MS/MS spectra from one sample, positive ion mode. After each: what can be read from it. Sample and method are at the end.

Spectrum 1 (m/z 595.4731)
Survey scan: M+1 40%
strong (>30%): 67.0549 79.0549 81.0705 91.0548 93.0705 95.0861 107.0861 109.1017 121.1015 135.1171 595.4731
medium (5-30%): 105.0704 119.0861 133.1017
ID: Composition C39H63O4+; not identified further. Class: Glycerolipids. It comes off at 780 s.
Peak formulas, by exact mass: 67.0549 C5H7+; 79.0549 C6H7+; 81.0705 C6H9+; 91.0548 C7H7+; 93.0705 C7H9+; 95.0861 C7H11+; 105.0704 C8H9+; 107.0861 C8H11+; 109.1017 C8H13+; 119.0861 C9H11+; 121.1015 C9H13+; 133.1017 C10H13+; 135.1171 C10H15+; 595.4731 C39H63O4+ (precursor)

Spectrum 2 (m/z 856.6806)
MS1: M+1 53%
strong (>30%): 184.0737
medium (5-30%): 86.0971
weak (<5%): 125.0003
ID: Ion C49H95NO8P+, likely [M+H]+ of C49H94NO8P; structure open. It comes off at 748 s.
Peak formulas, by exact mass: 86.0971 C5H12N+; 184.0737 C5H15NO4P+

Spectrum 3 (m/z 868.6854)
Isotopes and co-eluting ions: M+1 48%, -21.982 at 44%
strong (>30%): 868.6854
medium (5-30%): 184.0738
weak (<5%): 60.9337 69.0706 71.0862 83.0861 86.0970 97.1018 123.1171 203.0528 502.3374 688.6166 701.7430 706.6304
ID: Level 3: PC 42:3 | C50H94NO8P | [M+H]+. It comes off at 749 s.
Peak formulas, by exact mass: 69.0706 C5H9+; 71.0862 C5H11+; 83.0861 C6H11+; 86.0970 C5H12N+; 97.1018 C7H13+; 123.1171 C9H15+; 184.0738 C5H15NO4P+; 706.6304 C44H85NO3P+; 868.6854 C50H95NO8P+ (precursor)

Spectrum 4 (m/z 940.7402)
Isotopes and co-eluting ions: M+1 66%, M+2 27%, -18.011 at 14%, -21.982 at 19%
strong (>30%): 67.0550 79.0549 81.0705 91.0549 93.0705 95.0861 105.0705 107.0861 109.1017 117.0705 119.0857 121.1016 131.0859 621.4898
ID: Ion formula probably C61H98NO6+. It comes off at 787 s.
Peak formulas, by exact mass: 67.0550 C5H7+; 79.0549 C6H7+; 81.0705 C6H9+; 91.0549 C7H7+; 93.0705 C7H9+; 95.0861 C7H11+; 105.0705 C8H9+; 107.0861 C8H11+; 109.1017 C8H13+; 117.0705 C9H9+; 119.0857 C9H11+; 121.1016 C9H13+; 131.0859 C10H11+; 621.4898 C41H65O4+

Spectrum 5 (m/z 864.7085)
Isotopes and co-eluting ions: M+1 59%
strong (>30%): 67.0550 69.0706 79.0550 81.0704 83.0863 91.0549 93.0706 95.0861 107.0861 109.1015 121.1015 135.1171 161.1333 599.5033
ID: triacylglycerol; TG 52:8; C55H90O6; [M+NH4]+. It comes off at 798 s.
Peak formulas, by exact mass: 67.0550 C5H7+; 69.0706 C5H9+; 79.0550 C6H7+; 81.0704 C6H9+; 83.0863 C6H11+; 91.0549 C7H7+; 93.0706 C7H9+; 95.0861 C7H11+; 107.0861 C8H11+; 109.1015 C8H13+; 121.1015 C9H13+; 135.1171 C10H15+; 161.1333 C12H17+; 599.5033 C39H67O4+

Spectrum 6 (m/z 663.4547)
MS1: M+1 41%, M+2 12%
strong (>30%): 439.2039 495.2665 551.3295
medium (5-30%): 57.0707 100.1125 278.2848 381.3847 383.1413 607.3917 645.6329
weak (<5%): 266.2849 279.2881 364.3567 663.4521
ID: C42H63O4P, [M+H]+: Tris(2,4-di-tert-butylphenyl)phosphate or an isomer (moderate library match). CC(C)(C)c1ccc(OP(=O)(Oc2ccc(C(C)(C)C)cc2C(C)(C)C)Oc2ccc(C(C)(C)C)cc2C(C)(C)C)c(C(C)(C)C)c1. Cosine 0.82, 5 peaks. It comes off at 773 s.
Peak formulas, by exact mass: 383.1413 C22H24O4P+; 439.2039 C26H32O4P+; 495.2665 C30H40O4P+; 551.3295 C34H48O4P+; 607.3917 C38H56O4P+ loss of C4H8; 663.4521 C42H64O4P+ (precursor)

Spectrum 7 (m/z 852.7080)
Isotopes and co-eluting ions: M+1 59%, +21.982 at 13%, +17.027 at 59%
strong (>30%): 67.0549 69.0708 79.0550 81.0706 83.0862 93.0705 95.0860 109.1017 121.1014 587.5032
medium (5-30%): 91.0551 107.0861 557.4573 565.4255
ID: Level 3: TG 51:7 | C54H90O6 | [M+NH4]+. It comes off at 811 s.
Peak formulas, by exact mass: 67.0549 C5H7+; 69.0708 C5H9+; 79.0550 C6H7+; 81.0706 C6H9+; 83.0862 C6H11+; 91.0551 C7H7+; 93.0705 C7H9+; 95.0860 C7H11+; 107.0861 C8H11+; 109.1017 C8H13+; 121.1014 C9H13+; 557.4573 C36H61O4+; 565.4255 C37H57O4+; 587.5032 C38H67O4+

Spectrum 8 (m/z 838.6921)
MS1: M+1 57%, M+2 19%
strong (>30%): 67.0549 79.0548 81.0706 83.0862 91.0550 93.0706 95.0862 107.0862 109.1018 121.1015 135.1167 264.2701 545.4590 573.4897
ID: Composition C53H92NO6+; not identified further. Class: Glycerolipids. It comes off at 796 s.
Peak formulas, by exact mass: 67.0549 C5H7+; 79.0548 C6H7+; 81.0706 C6H9+; 83.0862 C6H11+; 91.0550 C7H7+; 93.0706 C7H9+; 95.0862 C7H11+; 107.0862 C8H11+; 109.1018 C8H13+; 121.1015 C9H13+; 135.1167 C10H15+; 264.2701 C18H34N+; 545.4590 C35H61O4+; 573.4897 C37H65O4+

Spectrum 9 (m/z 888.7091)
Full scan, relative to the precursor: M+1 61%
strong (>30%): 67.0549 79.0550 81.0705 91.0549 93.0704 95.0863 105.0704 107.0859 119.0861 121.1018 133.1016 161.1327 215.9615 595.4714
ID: triacylglycerol; TG 54:10; C57H90O6; [M+NH4]+. It comes off at 780 s.
Peak formulas, by exact mass: 67.0549 C5H7+; 79.0550 C6H7+; 81.0705 C6H9+; 91.0549 C7H7+; 93.0704 C7H9+; 95.0863 C7H11+; 105.0704 C8H9+; 107.0859 C8H11+; 119.0861 C9H11+; 121.1018 C9H13+; 133.1016 C10H13+; 161.1327 C12H17+; 595.4714 C39H63O4+

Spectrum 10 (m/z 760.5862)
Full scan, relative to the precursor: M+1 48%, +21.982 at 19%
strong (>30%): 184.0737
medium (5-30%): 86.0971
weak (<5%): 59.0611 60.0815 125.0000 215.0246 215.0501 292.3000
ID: Fragments are those of a phosphatidylcholine. Mass fits PC 34:1, C42H82NO8P, as [M+H]+. It comes off at 765 s.
Peak formulas, by exact mass: 86.0971 C5H12N+; 184.0737 C5H15NO4P+

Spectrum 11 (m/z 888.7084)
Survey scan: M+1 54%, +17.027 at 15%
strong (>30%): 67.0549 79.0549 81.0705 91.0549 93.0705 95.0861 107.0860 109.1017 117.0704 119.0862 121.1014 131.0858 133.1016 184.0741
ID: Level 3: TG 54:10 | C57H90O6 | [M+NH4]+. It comes off at 794 s.
Peak formulas, by exact mass: 67.0549 C5H7+; 79.0549 C6H7+; 81.0705 C6H9+; 91.0549 C7H7+; 93.0705 C7H9+; 95.0861 C7H11+; 107.0860 C8H11+; 109.1017 C8H13+; 117.0704 C9H9+; 119.0862 C9H11+; 121.1014 C9H13+; 131.0858 C10H11+; 133.1016 C10H13+

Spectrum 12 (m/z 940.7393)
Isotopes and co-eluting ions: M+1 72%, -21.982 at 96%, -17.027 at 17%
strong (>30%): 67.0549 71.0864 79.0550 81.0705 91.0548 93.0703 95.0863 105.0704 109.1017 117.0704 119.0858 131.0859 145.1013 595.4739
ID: Ion formula probably C61H98NO6+. It comes off at 811 s.
Peak formulas, by exact mass: 67.0549 C5H7+; 71.0864 C5H11+; 79.0550 C6H7+; 81.0705 C6H9+; 91.0548 C7H7+; 93.0703 C7H9+; 95.0863 C7H11+; 105.0704 C8H9+; 109.1017 C8H13+; 117.0704 C9H9+; 119.0858 C9H11+; 131.0859 C10H11+; 145.1013 C11H13+; 595.4739 C39H63O4+

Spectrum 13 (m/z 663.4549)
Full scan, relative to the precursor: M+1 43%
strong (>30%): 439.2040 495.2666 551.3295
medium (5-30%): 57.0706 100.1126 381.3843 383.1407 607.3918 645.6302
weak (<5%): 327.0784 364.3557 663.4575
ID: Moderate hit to Tris(2,4-di-tert-butylphenyl)phosphate, CC(C)(C)c1ccc(OP(=O)(Oc2ccc(C(C)(C)C)cc2C(C)(C)C)Oc2ccc(C(C)(C)C)cc2C(C)(C)C)c(C(C)(C)C)c1; C42H63O4P as [M+H]+. The formula is firmer than the structure. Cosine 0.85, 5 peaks. It comes off at 746 s.
Peak formulas, by exact mass: 383.1407 C22H24O4P+; 439.2040 C26H32O4P+; 495.2666 C30H40O4P+; 551.3295 C34H48O4P+; 607.3918 C38H56O4P+ loss of C4H8; 663.4575 C42H64O4P+ (precursor)

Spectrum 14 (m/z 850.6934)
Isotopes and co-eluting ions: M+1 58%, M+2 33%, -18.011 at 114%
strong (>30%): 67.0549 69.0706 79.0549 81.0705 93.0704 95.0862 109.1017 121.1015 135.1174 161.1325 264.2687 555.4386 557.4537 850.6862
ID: The ion is best explained as C54H92NO6+. It comes off at 775 s.
Peak formulas, by exact mass: 67.0549 C5H7+; 69.0706 C5H9+; 79.0549 C6H7+; 81.0705 C6H9+; 93.0704 C7H9+; 95.0862 C7H11+; 109.1017 C8H13+; 121.1015 C9H13+; 135.1174 C10H15+; 161.1325 C12H17+; 264.2687 C18H34N+; 850.6862 C54H92NO6+ (precursor)

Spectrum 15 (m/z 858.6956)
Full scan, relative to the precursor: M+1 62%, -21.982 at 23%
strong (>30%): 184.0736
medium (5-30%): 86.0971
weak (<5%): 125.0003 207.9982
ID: Level 3: PC 41:1 | C49H96NO8P | [M+H]+. It comes off at 777 s.
Peak formulas, by exact mass: 86.0971 C5H12N+; 184.0736 C5H15NO4P+

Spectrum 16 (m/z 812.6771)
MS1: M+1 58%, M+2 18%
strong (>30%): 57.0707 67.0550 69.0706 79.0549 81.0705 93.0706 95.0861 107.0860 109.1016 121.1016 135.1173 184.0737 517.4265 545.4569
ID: [M+NH4]+ of TG 48:6, C51H86O6 (rule-based lipid annotation). It comes off at 782 s.
Peak formulas, by exact mass: 57.0707 C4H9+; 67.0550 C5H7+; 69.0706 C5H9+; 79.0549 C6H7+; 81.0705 C6H9+; 93.0706 C7H9+; 95.0861 C7H11+; 107.0860 C8H11+; 109.1016 C8H13+; 121.1016 C9H13+; 135.1173 C10H15+; 517.4265 C33H57O4+; 545.4569 C35H61O4+

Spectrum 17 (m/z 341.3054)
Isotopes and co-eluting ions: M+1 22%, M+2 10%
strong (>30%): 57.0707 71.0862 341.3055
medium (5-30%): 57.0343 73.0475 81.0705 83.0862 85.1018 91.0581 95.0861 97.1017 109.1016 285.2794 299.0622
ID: Composition C21H41O3+; not identified further. Class: Glycerolipids. It comes off at 752 s.
Peak formulas, by exact mass: 57.0343 C3H5O+; 57.0707 C4H9+; 71.0862 C5H11+; 81.0705 C6H9+; 83.0862 C6H11+; 85.1018 C6H13+; 95.0861 C7H11+; 97.1017 C7H13+; 109.1016 C8H13+; 285.2794 C18H37O2+ loss of C3H4O; 341.3055 C21H41O3+ (precursor)

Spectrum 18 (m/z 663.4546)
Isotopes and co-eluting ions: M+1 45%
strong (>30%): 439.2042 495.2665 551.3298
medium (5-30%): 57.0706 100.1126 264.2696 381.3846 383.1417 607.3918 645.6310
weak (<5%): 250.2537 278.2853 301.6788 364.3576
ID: Level 3: C42H63O4P | [M+H]+ | Tris(2,4-di-tert-butylphenyl)phosphate or isomer | CC(C)(C)c1ccc(OP(=O)(Oc2ccc(C(C)(C)C)cc2C(C)(C)C)Oc2ccc(C(C)(C)C)cc2C(C)(C)C)c(C(C)(C)C)c1. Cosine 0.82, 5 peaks. It comes off at 798 s.
Peak formulas, by exact mass: 383.1417 C22H24O4P+; 439.2042 C26H32O4P+; 495.2665 C30H40O4P+; 551.3298 C34H48O4P+; 607.3918 C38H56O4P+ loss of C4H8

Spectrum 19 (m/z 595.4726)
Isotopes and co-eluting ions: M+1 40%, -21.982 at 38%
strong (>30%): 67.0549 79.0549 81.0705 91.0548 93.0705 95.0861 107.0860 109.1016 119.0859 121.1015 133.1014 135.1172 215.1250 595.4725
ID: Composition C39H63O4+; not identified further. Class: Glycerolipids. It comes off at 816 s.
Peak formulas, by exact mass: 67.0549 C5H7+; 79.0549 C6H7+; 81.0705 C6H9+; 91.0548 C7H7+; 93.0705 C7H9+; 95.0861 C7H11+; 107.0860 C8H11+; 109.1016 C8H13+; 119.0859 C9H11+; 121.1015 C9H13+; 133.1014 C10H13+; 135.1172 C10H15+; 595.4725 C39H63O4+ (precursor)

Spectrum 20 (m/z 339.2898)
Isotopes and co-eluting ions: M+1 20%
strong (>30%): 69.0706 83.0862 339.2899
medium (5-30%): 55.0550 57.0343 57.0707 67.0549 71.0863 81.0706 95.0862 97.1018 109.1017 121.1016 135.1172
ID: Composition C21H39O3+; not identified further. May be an in-source fragment. It comes off at 754 s.
Peak formulas, by exact mass: 55.0550 C4H7+; 57.0343 C3H5O+; 57.0707 C4H9+; 67.0549 C5H7+; 69.0706 C5H9+; 71.0863 C5H11+; 81.0706 C6H9+; 83.0862 C6H11+; 95.0862 C7H11+; 97.1018 C7H13+; 109.1017 C8H13+; 121.1016 C9H13+; 135.1172 C10H15+; 339.2899 C21H39O3+ (precursor)

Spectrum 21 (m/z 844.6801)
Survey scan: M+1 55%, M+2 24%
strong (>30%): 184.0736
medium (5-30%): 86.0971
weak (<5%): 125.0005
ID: PC 40:1, C48H94NO8P, [M+H]+; phosphatidylcholine by its class-specific fragments. It comes off at 763 s.
Peak formulas, by exact mass: 86.0971 C5H12N+; 184.0736 C5H15NO4P+

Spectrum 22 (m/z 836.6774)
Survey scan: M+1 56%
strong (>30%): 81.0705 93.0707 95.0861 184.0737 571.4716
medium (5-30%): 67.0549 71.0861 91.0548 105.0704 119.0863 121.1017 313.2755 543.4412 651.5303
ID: triacylglycerol; TG 50:8; C53H86O6; [M+NH4]+. It comes off at 784 s.
Peak formulas, by exact mass: 67.0549 C5H7+; 71.0861 C5H11+; 81.0705 C6H9+; 91.0548 C7H7+; 93.0707 C7H9+; 95.0861 C7H11+; 105.0704 C8H9+; 119.0863 C9H11+; 121.1017 C9H13+; 313.2755 C19H37O3+; 543.4412 C35H59O4+; 571.4716 C37H63O4+

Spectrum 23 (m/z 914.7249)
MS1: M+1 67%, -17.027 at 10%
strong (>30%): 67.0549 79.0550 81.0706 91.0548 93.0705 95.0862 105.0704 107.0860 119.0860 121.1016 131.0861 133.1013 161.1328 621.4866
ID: [M+NH4]+ of TG 56:11, C59H92O6 (rule-based lipid annotation). Only the total of carbons and double bonds is known. It comes off at 776 s.
Peak formulas, by exact mass: 67.0549 C5H7+; 79.0550 C6H7+; 81.0706 C6H9+; 91.0548 C7H7+; 93.0705 C7H9+; 95.0862 C7H11+; 105.0704 C8H9+; 107.0860 C8H11+; 119.0860 C9H11+; 121.1016 C9H13+; 131.0861 C10H11+; 133.1013 C10H13+; 161.1328 C12H17+

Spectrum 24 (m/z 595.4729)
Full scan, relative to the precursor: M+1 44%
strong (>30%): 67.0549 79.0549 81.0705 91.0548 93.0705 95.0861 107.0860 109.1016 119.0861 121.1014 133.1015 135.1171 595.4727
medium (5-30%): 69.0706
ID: Composition C39H63O4+; not identified further. It comes off at 764 s.
Peak formulas, by exact mass: 67.0549 C5H7+; 69.0706 C5H9+; 79.0549 C6H7+; 81.0705 C6H9+; 91.0548 C7H7+; 93.0705 C7H9+; 95.0861 C7H11+; 107.0860 C8H11+; 109.1016 C8H13+; 119.0861 C9H11+; 121.1014 C9H13+; 133.1015 C10H13+; 135.1171 C10H15+; 595.4727 C39H63O4+ (precursor)

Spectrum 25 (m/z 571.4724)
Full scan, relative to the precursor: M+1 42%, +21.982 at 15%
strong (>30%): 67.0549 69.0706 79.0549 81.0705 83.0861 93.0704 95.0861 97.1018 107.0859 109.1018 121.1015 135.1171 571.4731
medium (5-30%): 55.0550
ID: Composition C37H63O4+; not identified further. It comes off at 814 s.
Peak formulas, by exact mass: 55.0550 C4H7+; 67.0549 C5H7+; 69.0706 C5H9+; 79.0549 C6H7+; 81.0705 C6H9+; 83.0861 C6H11+; 93.0704 C7H9+; 95.0861 C7H11+; 97.1018 C7H13+; 107.0859 C8H11+; 109.1018 C8H13+; 121.1015 C9H13+; 135.1171 C10H15+; 571.4731 C37H63O4+ (precursor)

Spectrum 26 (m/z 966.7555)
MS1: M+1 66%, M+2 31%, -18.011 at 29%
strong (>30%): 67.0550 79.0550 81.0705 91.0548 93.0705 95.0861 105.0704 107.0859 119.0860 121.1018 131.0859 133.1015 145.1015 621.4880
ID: Composition C63H100NO6+; not identified further. Class: Glycerolipids. It comes off at 796 s.
Peak formulas, by exact mass: 67.0550 C5H7+; 79.0550 C6H7+; 81.0705 C6H9+; 91.0548 C7H7+; 93.0705 C7H9+; 95.0861 C7H11+; 105.0704 C8H9+; 107.0859 C8H11+; 119.0860 C9H11+; 121.1018 C9H13+; 131.0859 C10H11+; 133.1015 C10H13+; 145.1015 C11H13+; 621.4880 C41H65O4+

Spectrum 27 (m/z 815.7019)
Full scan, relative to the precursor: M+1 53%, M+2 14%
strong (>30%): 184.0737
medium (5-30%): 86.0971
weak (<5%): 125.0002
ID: Level 3: SM 42:1;O2 | C47H95N2O6P | [M+H]+. It comes off at 754 s.
Peak formulas, by exact mass: 86.0971 C5H12N+; 184.0737 C5H15NO4P+

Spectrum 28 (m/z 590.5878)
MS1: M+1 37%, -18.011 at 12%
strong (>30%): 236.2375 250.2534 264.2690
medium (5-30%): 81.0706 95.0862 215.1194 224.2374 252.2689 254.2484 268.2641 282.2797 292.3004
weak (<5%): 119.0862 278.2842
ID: Level 3: Cer 39:1;O2 | C39H77NO3 | [M+H-H2O]+. Sum composition; the individual chains are not resolved. It comes off at 752 s.
Peak formulas, by exact mass: 81.0706 C6H9+; 95.0862 C7H11+; 119.0862 C9H11+; 224.2374 C15H30N+; 236.2375 C16H30N+; 250.2534 C17H32N+; 252.2689 C17H34N+; 254.2484 C16H32NO+; 264.2690 C18H34N+; 268.2641 C17H34NO+; 278.2842 C19H36N+; 282.2797 C18H36NO+; 292.3004 C20H38N+

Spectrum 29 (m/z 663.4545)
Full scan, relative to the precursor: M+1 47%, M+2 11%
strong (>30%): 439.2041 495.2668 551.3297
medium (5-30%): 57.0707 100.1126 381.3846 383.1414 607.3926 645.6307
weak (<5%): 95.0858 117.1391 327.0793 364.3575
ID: Level 2: Tris(2,4-di-tert-butylphenyl)phosphate | C42H63O4P | [M+H]+ | CC(C)(C)c1ccc(OP(=O)(Oc2ccc(C(C)(C)C)cc2C(C)(C)C)Oc2ccc(C(C)(C)C)cc2C(C)(C)C)c(C(C)(C)C)c1. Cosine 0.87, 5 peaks. It comes off at 786 s.
Peak formulas, by exact mass: 383.1414 C22H24O4P+; 439.2041 C26H32O4P+; 495.2668 C30H40O4P+; 551.3297 C34H48O4P+; 607.3926 C38H56O4P+ loss of C4H8

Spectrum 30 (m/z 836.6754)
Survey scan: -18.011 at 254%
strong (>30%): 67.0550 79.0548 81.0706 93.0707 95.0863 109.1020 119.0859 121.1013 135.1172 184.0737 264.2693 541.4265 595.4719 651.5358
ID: Level 4: C53H90NO6+. It comes off at 760 s.
Peak formulas, by exact mass: 67.0550 C5H7+; 79.0548 C6H7+; 81.0706 C6H9+; 93.0707 C7H9+; 95.0863 C7H11+; 109.1020 C8H13+; 119.0859 C9H11+; 121.1013 C9H13+; 135.1172 C10H15+; 184.0737 C9H12O4+•; 264.2693 C18H34N+; 541.4265 C35H57O4+; 595.4719 C39H63O4+; 651.5358 C43H71O4+

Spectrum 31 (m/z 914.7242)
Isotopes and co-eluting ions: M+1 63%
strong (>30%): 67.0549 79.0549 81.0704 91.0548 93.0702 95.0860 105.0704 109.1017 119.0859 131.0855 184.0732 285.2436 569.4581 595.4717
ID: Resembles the [M+NH4]+ spectrum of TG 58:12 (m/z 940.7389); the precursor differs by -C2H2. So [M+NH4]+ of C59H92O6. Suggests C2H2 fewer. The formula is firmer than the structure. It comes off at 802 s.
Peak formulas, by exact mass: 67.0549 C5H7+; 79.0549 C6H7+; 81.0704 C6H9+; 91.0548 C7H7+; 93.0702 C7H9+; 95.0860 C7H11+; 105.0704 C8H9+; 109.1017 C8H13+; 119.0859 C9H11+; 131.0855 C10H11+; 285.2436 C17H33O3+; 569.4581 C37H61O4+; 595.4717 C39H63O4+

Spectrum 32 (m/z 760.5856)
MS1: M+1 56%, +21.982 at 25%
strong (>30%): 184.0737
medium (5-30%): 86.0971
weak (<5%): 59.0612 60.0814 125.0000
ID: [M+H]+ of PC 34:1, C42H82NO8P (rule-based lipid annotation). Only the total of carbons and double bonds is known. It comes off at 753 s.
Peak formulas, by exact mass: 86.0971 C5H12N+; 184.0737 C5H15NO4P+

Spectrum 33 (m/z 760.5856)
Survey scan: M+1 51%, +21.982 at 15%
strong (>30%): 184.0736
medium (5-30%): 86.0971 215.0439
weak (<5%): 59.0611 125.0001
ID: Lipid: PC 34:1 (C42H82NO8P, [M+H]+). It comes off at 777 s.
Peak formulas, by exact mass: 86.0971 C5H12N+; 184.0736 C5H15NO4P+

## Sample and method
Source: Danio rerio
Instrument: Thermo Q Exactive HF-X Orbitrap
Method: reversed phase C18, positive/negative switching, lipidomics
Material: muscle
Time: 4 weeks
Genotype: tango2 mutant
Sample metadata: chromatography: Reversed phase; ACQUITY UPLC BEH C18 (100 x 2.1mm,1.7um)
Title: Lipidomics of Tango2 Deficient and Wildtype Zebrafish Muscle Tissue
